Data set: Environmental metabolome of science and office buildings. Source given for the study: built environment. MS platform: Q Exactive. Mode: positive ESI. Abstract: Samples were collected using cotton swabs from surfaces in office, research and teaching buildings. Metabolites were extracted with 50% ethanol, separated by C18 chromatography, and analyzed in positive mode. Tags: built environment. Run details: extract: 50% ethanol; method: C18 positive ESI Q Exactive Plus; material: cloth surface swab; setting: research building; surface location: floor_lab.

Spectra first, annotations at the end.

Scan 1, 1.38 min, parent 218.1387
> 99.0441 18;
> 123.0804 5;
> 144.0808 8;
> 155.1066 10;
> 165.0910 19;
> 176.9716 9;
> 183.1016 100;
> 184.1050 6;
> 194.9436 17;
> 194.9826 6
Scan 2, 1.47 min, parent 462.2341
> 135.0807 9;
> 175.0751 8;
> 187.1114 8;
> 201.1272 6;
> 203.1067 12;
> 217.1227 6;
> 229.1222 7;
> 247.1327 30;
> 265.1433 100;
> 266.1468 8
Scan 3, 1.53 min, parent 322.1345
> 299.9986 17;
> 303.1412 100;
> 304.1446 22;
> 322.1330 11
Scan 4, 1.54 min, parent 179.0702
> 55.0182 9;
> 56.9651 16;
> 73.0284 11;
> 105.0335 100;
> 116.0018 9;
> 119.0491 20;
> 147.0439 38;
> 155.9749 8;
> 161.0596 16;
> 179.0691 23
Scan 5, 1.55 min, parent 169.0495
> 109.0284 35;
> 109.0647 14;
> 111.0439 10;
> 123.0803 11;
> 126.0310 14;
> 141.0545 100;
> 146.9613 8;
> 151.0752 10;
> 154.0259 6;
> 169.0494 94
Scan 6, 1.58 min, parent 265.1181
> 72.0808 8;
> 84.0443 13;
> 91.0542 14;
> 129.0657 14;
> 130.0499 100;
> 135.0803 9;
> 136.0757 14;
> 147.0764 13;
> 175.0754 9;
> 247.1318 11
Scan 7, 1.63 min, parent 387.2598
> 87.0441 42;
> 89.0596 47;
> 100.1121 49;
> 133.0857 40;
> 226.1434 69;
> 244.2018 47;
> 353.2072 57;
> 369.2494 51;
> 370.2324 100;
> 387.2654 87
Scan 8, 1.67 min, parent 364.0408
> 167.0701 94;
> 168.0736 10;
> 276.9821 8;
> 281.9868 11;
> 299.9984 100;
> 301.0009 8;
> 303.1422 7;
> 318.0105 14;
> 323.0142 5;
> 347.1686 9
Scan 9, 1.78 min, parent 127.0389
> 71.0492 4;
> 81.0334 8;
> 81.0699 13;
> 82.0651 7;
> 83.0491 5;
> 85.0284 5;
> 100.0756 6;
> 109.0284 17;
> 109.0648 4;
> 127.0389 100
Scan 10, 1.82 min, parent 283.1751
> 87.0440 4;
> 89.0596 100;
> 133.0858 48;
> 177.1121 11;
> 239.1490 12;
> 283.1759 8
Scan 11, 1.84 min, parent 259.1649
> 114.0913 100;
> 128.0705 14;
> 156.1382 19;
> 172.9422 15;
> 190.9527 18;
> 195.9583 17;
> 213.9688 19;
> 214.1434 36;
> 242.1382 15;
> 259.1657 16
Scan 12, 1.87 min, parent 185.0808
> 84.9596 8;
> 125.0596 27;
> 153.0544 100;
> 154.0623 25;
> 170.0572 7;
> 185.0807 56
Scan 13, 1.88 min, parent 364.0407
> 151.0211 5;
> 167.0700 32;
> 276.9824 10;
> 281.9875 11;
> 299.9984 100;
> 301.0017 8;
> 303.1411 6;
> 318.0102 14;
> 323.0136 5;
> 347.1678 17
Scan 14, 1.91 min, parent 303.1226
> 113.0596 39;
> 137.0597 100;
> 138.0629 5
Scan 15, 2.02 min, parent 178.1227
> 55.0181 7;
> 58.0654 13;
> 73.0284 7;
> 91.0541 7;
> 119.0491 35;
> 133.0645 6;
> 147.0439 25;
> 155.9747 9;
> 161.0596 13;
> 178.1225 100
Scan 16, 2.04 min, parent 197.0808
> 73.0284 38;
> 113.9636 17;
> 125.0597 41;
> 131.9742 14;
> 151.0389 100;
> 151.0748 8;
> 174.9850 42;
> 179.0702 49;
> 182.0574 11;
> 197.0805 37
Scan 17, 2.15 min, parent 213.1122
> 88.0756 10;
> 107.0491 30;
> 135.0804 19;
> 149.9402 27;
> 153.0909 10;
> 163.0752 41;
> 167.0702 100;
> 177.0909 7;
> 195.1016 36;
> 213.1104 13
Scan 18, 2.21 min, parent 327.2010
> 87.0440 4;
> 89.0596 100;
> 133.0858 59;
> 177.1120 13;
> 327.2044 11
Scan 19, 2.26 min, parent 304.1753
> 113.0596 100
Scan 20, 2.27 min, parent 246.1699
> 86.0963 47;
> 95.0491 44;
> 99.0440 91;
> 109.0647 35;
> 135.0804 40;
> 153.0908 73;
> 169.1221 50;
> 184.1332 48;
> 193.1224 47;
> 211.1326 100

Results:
1 (218.1387): Ion formula C10H20NO4+; adduct and structure open.
2 (462.2341): C21H36NO10+; most likely C21H32O10 as [M+NH4]+. No structure assigned. Class: Prenol lipids.
Possible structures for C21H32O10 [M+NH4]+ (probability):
- dihydrophaseic acid 4-O-glucoside, CC(C=CC1(O)C2(C)COC1(C)CC(OC1OC(CO)C(O)C(O)C1O)C2)=CC(=O)O 28%
- CC1C2(OC3OC(CO)C(O)C(O)C3O)CC34CC(=O)OC3(CC(O)C4C)C1(C)CO2 5%
- other 67%
3 (322.1345): Unassigned.
4 (179.0702): Ion formula C10H11O3+; adduct and structure open.
5 (169.0495): C8H9O4+; most likely C8H8O4 as [M+H]+. No structure assigned.
Possible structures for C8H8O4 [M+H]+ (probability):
- 2,6-Dimethoxyquinone, COC1=CC(=O)C=C(OC)C1=O 30%
- 2,5-Dimethoxy-1,4-benzoquinone, COC1=CC(=O)C(OC)=CC1=O 17%
- 4,5-dimethoxycyclohexa-3,5-diene-1,2-dione, COC1=CC(=O)C(=O)C=C1OC 9%
- 3,5-dimethoxycyclohexa-3,5-diene-1,2-dione, COC1=CC(=O)C(=O)C(OC)=C1 5%
- other 39%
6 (265.1181): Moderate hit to Phenylacetylglutamine, NC(=O)CCC(NC(=O)Cc1ccccc1)C(=O)O; C13H16N2O4 as [M+H]+. The formula is firmer than the structure. Belongs to Carboxylic acids and derivatives.
7 (387.2598): Unassigned.
8 (364.0408): Unknown.
9 (127.0389): Ion formula C6H7O3+; adduct and structure open.
10 (283.1751): [M+H]+, C12H26O7, OCCOCCOCCOCCOCCOCCO, Hexaethylene glycol [level 2]. Class: Organic oxygen compounds > Organooxygen compounds.
11 (259.1649): C12H23N2O4+; most likely C12H22N2O4 as [M+H]+. No structure assigned.
12 (185.0808): Level 2: 3,4,5-Trimethoxyphenol | C9H12O4 | [M+H]+ | O(C)c1cc(O)cc(OC)c1OC. Compound class: Benzenoids > Phenols.
13 (364.0407): No confident match or formula.
14 (303.1226): C17H19O5+; most likely C17H18O5 as [M+H]+. No structure assigned.
15 (178.1227): Ion formula C11H16NO+; adduct and structure open.
Possible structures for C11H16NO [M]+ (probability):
- trimethyl(phenacyl)azanium, C[N+](C)(C)CC(=O)c1ccccc1 33%
- other 67%
16 (197.0808): C10H13O4+; most likely C10H12O4 as [M+H]+. No structure assigned. Class: Organooxygen compounds.
Possible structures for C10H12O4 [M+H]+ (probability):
- beta-Hydroxypropiovanillone, COc1cc(C(=O)CCO)ccc1O 20%
- other 80%
17 (213.1122): Ion formula C11H17O4+; adduct and structure open. Class: Phenols.
18 (327.2010): Ion formula C14H31O8+; adduct and structure open. Class: Organooxygen compounds.
19 (304.1753): Ion formula C14H26NO6+; adduct and structure open. Class: Carboxylic acids and derivatives.
20 (246.1699): Ion formula C12H24NO4+; adduct and structure open.
